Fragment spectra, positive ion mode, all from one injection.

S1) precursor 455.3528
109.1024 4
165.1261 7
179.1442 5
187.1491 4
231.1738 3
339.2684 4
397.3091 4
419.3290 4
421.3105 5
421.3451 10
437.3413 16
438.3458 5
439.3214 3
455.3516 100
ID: Ion formula C30H47O3+; adduct and structure open. Retention 633 s.
Fragment ions: m/z 109.1024 C8H13+; m/z 179.1442 C12H19O+; m/z 187.1491 C14H19+; m/z 231.1738 C16H23O+; m/z 339.2684 C24H35O+; m/z 397.3091 C27H41O2+ (C3H6O lost); m/z 421.3105 C29H41O2+ (CH6O lost); m/z 437.3413 C30H45O2+ (H2O lost); m/z 439.3214 C29H43O3+ (CH4 lost); m/z 455.3516 C30H47O3+ precursor

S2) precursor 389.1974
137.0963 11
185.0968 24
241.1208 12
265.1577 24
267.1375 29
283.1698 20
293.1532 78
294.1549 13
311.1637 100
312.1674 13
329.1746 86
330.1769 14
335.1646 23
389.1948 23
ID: Likely formula C22H28O6 ([M+H]+, ion C22H29O6+). Likely class: Prenol lipids. Retention 634 s.
Fragment ions: m/z 137.0963 C9H13O+; m/z 185.0968 C13H13O+; m/z 267.1375 C18H19O2+; m/z 283.1698 C19H23O2+; m/z 293.1532 C20H21O2+ (C2H8O4 lost); m/z 311.1637 C20H23O3+ (C2H6O3 lost); m/z 329.1746 C20H25O4+ (C2H4O2 lost); m/z 335.1646 C22H23O3+ (3 H2O lost); m/z 389.1948 C22H29O6+ precursor

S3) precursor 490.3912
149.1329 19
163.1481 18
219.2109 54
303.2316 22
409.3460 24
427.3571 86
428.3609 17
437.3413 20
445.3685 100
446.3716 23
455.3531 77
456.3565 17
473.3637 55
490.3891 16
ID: Ion formula C30H52NO4+; adduct and structure open. Retention 636 s.
Fragment ions: m/z 219.2109 C16H27+; m/z 303.2316 C20H31O2+; m/z 409.3460 C29H45O+ (CH7NO3 lost); m/z 427.3571 C29H47O2+ (CH5NO2 lost); m/z 437.3413 C30H45O2+ (2 H2O + NH3 lost); m/z 445.3685 C29H49O3+ (CH3NO lost); m/z 455.3531 C30H47O3+ (H2O + NH3 lost); m/z 473.3637 C30H49O4+ (NH3 lost); m/z 490.3891 C30H52NO4+ precursor

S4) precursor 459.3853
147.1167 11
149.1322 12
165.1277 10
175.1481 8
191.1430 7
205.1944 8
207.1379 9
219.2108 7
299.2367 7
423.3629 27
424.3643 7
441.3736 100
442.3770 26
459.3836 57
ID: Ion formula C30H51O3+; adduct and structure open. Retention 636 s.
Fragment ions: m/z 165.1277 C11H17O+; m/z 191.1430 C13H19O+; m/z 207.1379 C13H19O2+; m/z 219.2108 C16H27+; m/z 299.2367 C21H31O+; m/z 423.3629 C30H47O+ (2 H2O lost); m/z 441.3736 C30H49O2+ (H2O lost); m/z 459.3836 C30H51O3+ precursor

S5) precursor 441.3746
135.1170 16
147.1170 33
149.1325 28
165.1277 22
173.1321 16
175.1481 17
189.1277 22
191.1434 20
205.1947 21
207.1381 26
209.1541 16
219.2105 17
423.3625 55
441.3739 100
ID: Ion formula C30H49O2+; adduct and structure open. Retention 636 s.
Fragment ions: m/z 165.1277 C11H17O+; m/z 173.1321 C13H17+; m/z 189.1277 C13H17O+; m/z 191.1434 C13H19O+; m/z 205.1947 C15H25+; m/z 207.1381 C13H19O2+; m/z 209.1541 C13H21O2+; m/z 219.2105 C16H27+; m/z 423.3625 C30H47O+ (H2O lost); m/z 441.3739 C30H49O2+ precursor

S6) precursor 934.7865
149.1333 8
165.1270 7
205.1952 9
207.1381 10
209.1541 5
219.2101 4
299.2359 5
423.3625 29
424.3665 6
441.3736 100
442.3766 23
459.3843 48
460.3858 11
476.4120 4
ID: No confident match or formula. Retention 637 s.

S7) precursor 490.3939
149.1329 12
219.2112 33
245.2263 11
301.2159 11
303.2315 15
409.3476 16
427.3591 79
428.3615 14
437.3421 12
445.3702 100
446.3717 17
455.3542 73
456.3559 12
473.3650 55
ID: Ion formula C30H52NO4+; adduct and structure open. Retention 637 s.
Fragment ions: m/z 219.2112 C16H27+; m/z 245.2263 C18H29+; m/z 301.2159 C20H29O2+; m/z 303.2315 C20H31O2+; m/z 409.3476 C29H45O+ (CH7NO3 lost); m/z 427.3591 C29H47O2+ (CH5NO2 lost); m/z 437.3421 C30H45O2+ (2 H2O + NH3 lost); m/z 445.3702 C29H49O3+ (CH3NO lost); m/z 455.3542 C30H47O3+ (H2O + NH3 lost); m/z 473.3650 C30H49O4+ (NH3 lost)

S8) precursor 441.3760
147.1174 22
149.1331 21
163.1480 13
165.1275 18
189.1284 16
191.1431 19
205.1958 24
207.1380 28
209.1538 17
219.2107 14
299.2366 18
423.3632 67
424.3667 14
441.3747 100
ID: Ion formula C30H49O2+; adduct and structure open. Retention 638 s.
Fragment ions: m/z 165.1275 C11H17O+; m/z 189.1284 C13H17O+; m/z 191.1431 C13H19O+; m/z 205.1958 C15H25+; m/z 207.1380 C13H19O2+; m/z 209.1538 C13H21O2+; m/z 219.2107 C16H27+; m/z 299.2366 C21H31O+; m/z 423.3632 C30H47O+ (H2O lost); m/z 441.3747 C30H49O2+ precursor

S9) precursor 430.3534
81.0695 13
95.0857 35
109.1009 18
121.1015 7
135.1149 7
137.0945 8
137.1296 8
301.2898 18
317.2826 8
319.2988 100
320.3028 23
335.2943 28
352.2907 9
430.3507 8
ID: Likely formula C24H44O5 ([M+NH4]+, ion C24H48NO5+). Retention 639 s.
Fragment ions: m/z 81.0695 C6H9+; m/z 95.0857 C7H11+; m/z 109.1009 C8H13+; m/z 301.2898 C22H37+; m/z 319.2988 C22H39O+; m/z 335.2943 C22H39O2+ (C2H9NO3 lost); m/z 430.3507 C24H48NO5+ precursor

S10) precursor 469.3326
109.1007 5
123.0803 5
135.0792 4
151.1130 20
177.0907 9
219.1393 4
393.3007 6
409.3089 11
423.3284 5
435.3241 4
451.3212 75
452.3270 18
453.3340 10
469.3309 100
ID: Ion formula C30H45O4+; adduct and structure open. Retention 640 s.
Fragment ions: m/z 109.1007 C8H13+; m/z 123.0803 C8H11O+; m/z 151.1130 C10H15O+; m/z 177.0907 C11H13O2+; m/z 219.1393 C14H19O2+; m/z 393.3007 C24H41O4+ (C6H4 lost); m/z 423.3284 C29H43O2+ (CH2O2 lost); m/z 451.3212 C30H43O3+ (H2O lost); m/z 469.3309 C30H45O4+ precursor

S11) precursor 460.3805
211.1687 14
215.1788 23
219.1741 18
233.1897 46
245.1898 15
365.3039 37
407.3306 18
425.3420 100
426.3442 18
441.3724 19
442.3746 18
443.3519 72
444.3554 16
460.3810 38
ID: Ion formula C29H50NO3+; adduct and structure open. Retention 642 s.
Fragment ions: m/z 211.1687 C13H23O2+; m/z 219.1741 C15H23O+; m/z 233.1897 C16H25O+; m/z 245.1898 C17H25O+; m/z 407.3306 C29H43O+ (2 H2O + NH3 lost); m/z 425.3420 C29H45O2+ (H2O + NH3 lost); m/z 443.3519 C29H47O3+ (NH3 lost); m/z 460.3810 C29H50NO3+ precursor

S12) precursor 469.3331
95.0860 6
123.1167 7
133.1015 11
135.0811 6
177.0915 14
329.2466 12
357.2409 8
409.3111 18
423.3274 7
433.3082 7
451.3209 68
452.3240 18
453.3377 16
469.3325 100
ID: Ion formula C30H45O4+; adduct and structure open. Retention 643 s.
Fragment ions: m/z 95.0860 C7H11+; m/z 135.0811 C9H11O+; m/z 177.0915 C11H13O2+; m/z 329.2466 C22H33O2+; m/z 409.3111 C28H41O2+ (C2H4O2 lost); m/z 423.3274 C29H43O2+ (CH2O2 lost); m/z 451.3209 C30H43O3+ (H2O lost); m/z 469.3325 C30H45O4+ precursor

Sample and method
Source given for the study: eudicotyledons
Acquired on: Maxis II q-TOF
Preparation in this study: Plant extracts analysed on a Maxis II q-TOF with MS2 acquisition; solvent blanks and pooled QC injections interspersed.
Title: Various plant parts
MassIVE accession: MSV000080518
